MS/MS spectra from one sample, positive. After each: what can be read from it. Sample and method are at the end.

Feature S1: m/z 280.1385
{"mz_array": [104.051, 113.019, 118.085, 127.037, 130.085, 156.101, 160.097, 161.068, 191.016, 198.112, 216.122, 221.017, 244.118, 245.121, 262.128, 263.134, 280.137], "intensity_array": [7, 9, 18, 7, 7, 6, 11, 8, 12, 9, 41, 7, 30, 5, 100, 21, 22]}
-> Ion C11H22NO7+, likely [M+H]+ of C11H21NO7; structure open. Confidence 0.94. Retention 0.4 min.
Peak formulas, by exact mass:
280.137: C11H22NO7+ precursor
262.128: C11H20NO6+ (H2O lost)
216.122: C10H18NO4+ (CH2O2 + H2O lost)
198.112: C10H16NO3+ (CH6O4 lost)
160.097: C7H14NO3+
156.101: C8H14NO2+
130.085: C6H12NO2+
118.085: C5H12NO2+
Candidates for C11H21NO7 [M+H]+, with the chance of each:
15% N-(1-Deoxy-1-fructosyl)valine, CC(C)C(NCC1(O)OC(CO)C(O)C1O)C(=O)O
8% CC(C)C(NCC(=O)C(O)C(O)C(O)CO)C(=O)O
7% N-(1-deoxy-fructopyranos-1-yl)-valine betaine, CC(C)C(NCC1(O)OCC(O)C(O)C1O)C(=O)O
70% other

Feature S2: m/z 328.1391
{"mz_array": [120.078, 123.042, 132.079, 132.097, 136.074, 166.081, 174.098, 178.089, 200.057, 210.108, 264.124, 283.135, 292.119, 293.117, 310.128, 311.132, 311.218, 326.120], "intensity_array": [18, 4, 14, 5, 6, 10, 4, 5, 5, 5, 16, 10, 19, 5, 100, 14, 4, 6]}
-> Composition C15H22NO7+; not identified further. Confidence 0.97. Retention 0.5 min.
Peak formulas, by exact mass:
310.128: C15H20NO6+ (H2O lost)

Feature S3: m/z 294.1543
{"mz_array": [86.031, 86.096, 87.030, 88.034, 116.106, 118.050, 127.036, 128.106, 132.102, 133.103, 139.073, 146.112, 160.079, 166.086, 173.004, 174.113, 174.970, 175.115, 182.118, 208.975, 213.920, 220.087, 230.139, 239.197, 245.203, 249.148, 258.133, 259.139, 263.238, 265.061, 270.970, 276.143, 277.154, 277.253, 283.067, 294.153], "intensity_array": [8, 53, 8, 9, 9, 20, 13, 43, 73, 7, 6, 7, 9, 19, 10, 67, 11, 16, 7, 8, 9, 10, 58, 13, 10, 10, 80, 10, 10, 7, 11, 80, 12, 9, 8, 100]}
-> Ion C12H24NO7+, likely [M+H]+ of C12H23NO7; structure open. Confidence 0.93. Retention 1.1 min.
Peak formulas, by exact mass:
294.153: C12H24NO7+ precursor
276.143: C12H22NO6+ (H2O lost)
258.133: C12H20NO5+ (2 H2O lost)
230.139: C11H20NO4+ (CH2O2 + H2O lost)
166.086: C9H12NO2+
132.102: C6H14NO2+
128.106: C7H14NO+
118.050: C4H8NO3+
116.106: C6H14NO+
86.096: C5H12N+

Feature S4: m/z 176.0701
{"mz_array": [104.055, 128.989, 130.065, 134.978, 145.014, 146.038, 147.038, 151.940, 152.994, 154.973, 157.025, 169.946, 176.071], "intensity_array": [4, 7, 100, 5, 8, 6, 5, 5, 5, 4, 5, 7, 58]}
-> Ion C10H10NO2+, likely [M+H]+ of C10H9NO2; structure open. Confidence 0.93. Retention 2.8 min.
Peak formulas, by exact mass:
176.071: C10H10NO2+ precursor
130.065: C9H8N+ (CH2O2 lost)
Candidates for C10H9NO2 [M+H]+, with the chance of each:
19% Indole-3-acetic acid, O=C(O)Cc1c[nH]c2ccccc12
81% other

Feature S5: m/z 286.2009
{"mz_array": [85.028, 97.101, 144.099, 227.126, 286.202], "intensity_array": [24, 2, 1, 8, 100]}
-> [M+H]+ of CAR 8:1, C15H27NO4; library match, given at the level the spectrum supports. Retention 3.1 min.
Peak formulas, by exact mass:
286.202: C15H28NO4+ precursor
227.126: C12H19O4+ (C3H9N lost)
97.101: C7H13+
85.028: C4H5O2+

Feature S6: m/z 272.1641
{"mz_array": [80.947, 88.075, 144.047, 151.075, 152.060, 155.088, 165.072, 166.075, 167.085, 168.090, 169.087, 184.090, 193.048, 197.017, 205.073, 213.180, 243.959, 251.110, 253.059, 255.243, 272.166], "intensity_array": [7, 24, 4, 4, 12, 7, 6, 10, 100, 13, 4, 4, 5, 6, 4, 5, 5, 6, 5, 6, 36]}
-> Ion C17H22NO2+, likely [M+H]+ of C17H21NO2; structure open. Class: Benzene and substituted derivatives. Confidence 0.92. Retention 3.9 min.
Peak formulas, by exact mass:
272.166: C17H22NO2+ precursor
167.085: C13H11+
151.075: C9H11O2+
88.075: C4H10NO+
Candidates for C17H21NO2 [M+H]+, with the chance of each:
43% Diphenhydramine-N-oxide, C[N+](C)([O-])CCOC(c1ccccc1)c1ccccc1
57% other

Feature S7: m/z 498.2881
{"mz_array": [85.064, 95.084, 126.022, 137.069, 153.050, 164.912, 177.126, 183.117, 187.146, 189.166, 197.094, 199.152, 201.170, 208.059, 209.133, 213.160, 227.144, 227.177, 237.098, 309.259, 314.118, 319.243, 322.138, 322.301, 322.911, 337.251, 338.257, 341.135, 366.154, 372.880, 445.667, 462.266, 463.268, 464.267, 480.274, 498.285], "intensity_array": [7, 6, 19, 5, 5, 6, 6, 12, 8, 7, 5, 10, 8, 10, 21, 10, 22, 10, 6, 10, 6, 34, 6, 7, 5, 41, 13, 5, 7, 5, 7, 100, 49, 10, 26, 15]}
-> Composition C26H44NO6S+; not identified further. Confidence 1.00. Retention 4.3 min.
Peak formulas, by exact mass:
498.285: C26H44NO6S+ precursor
480.274: C26H42NO5S+ (H2O lost)
462.266: C26H40NO4S+ (2 H2O lost)
337.251: C24H33O+
319.243: C21H35S+
309.259: C20H37S+
208.059: C10H10NO4+
197.094: C14H13O+
189.166: C11H25S+
177.126: C12H17O+
126.022: C2H8NO3S+
85.064: C5H9O+

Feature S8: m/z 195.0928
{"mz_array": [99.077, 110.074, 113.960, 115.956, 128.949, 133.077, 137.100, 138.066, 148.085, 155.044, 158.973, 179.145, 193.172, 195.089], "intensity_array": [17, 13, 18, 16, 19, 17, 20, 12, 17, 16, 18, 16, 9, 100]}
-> No annotation. Retention 4.5 min.

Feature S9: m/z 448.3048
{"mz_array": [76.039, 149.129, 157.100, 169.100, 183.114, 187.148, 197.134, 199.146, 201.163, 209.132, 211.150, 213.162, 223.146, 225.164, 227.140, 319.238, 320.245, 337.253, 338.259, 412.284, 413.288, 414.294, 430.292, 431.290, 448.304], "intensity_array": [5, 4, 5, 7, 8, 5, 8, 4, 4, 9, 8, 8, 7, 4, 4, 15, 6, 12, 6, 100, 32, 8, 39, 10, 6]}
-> Composition C26H42NO5+; not identified further. Class: Steroids and steroid derivatives. Confidence 1.00. Retention 4.8 min.
Peak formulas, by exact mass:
448.304: C26H42NO5+ precursor
430.292: C26H40NO4+ (H2O lost)
412.284: C26H38NO3+ (2 H2O lost)
223.146: C17H19+
213.162: C16H21+
209.132: C16H17+
201.163: C15H21+
199.146: C15H19+
187.148: C14H19+
169.100: C13H13+
157.100: C12H13+
76.039: C2H6NO2+

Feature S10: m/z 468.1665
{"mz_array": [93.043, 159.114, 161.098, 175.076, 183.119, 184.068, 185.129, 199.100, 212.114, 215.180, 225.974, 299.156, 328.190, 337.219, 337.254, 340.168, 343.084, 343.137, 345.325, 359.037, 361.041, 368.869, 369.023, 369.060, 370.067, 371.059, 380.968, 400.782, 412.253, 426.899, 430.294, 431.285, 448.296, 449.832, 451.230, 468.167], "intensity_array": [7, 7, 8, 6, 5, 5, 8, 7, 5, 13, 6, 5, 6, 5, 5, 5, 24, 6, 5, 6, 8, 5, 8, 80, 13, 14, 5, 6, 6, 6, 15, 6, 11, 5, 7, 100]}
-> Ion C21H27N5NaO4S+, likely [M+Na]+ of C21H27N5O4S; structure open. Class: Benzene and substituted derivatives. Confidence 0.93. Retention 4.9 min.
Peak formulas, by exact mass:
468.167: C21H27N5NaO4S+ precursor
369.060: C15H14N4NaO4S+ (C6H13N lost)
343.137: C15H20N4NaO4+
343.084: C16H15N4O3S+
299.156: C18H23N2S+
212.114: C11H15N3Na+
199.100: C8H15N4S+
184.068: C5H11N3NaO3+
183.119: C11H19S+
93.043: C3H6N2Na+

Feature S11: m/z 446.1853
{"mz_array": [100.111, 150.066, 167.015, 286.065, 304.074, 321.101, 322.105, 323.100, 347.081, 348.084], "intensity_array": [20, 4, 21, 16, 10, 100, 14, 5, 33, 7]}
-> Ion C21H28N5O4S+, likely [M+H]+ of C21H27N5O4S; structure open. Class: Benzene and substituted derivatives. Confidence 0.96. Retention 4.9 min.
Peak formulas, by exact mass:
347.081: C15H15N4O4S+ (C6H13N lost)
323.100: C18H15N2O4+
321.101: C14H17N4O3S+
304.074: C14H14N3O3S+
286.065: C16H14O3S+•
167.015: C8H7O2S+
150.066: C7H8N3O+
100.111: C6H14N+

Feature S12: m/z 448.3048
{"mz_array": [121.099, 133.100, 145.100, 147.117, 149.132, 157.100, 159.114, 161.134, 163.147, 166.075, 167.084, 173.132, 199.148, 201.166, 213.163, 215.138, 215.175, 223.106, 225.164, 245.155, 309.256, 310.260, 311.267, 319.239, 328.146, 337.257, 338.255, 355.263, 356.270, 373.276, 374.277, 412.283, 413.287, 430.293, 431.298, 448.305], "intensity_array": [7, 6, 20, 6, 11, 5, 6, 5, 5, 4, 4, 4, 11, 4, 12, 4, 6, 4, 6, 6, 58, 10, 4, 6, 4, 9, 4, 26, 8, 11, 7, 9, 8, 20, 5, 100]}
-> Ion C26H42NO5+, likely [M+H]+ of C26H41NO5; structure open. Class: Steroids and steroid derivatives. Confidence 0.93. Retention 5.2 min.
Peak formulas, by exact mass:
448.305: C26H42NO5+ precursor
430.293: C26H40NO4+ (H2O lost)
412.283: C26H38NO3+ (2 H2O lost)
356.270: C24H36O2+•
309.256: C23H33+
225.164: C17H21+
213.163: C16H21+
199.148: C15H19+
173.132: C13H17+
163.147: C12H19+
157.100: C12H13+
149.132: C11H17+
145.100: C11H13+
133.100: C10H13+
Candidates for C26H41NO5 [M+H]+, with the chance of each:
15% CC(CCC(=O)NCC(=O)O)C1CCC2C3CCC4CC(O)CCC4(C)C3CC(=O)C12C (in silico)
3% 7-oxo-glycolithocholate, CC(CCC(=O)NCC(=O)O)C1CCC2C3C(=O)CC4CC(O)CCC4(C)C3CCC12C
82% other

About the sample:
Source: Homo sapiens
MS platform: maXis 4G
Preparation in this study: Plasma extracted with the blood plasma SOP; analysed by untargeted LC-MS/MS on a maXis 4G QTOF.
Clinical group: liver cirrhosis
Material: blood plasma
Project: Nobel twin study blood plasma
Tags: blood, serum, twins, NAFLD, Cirrhosis
MassIVE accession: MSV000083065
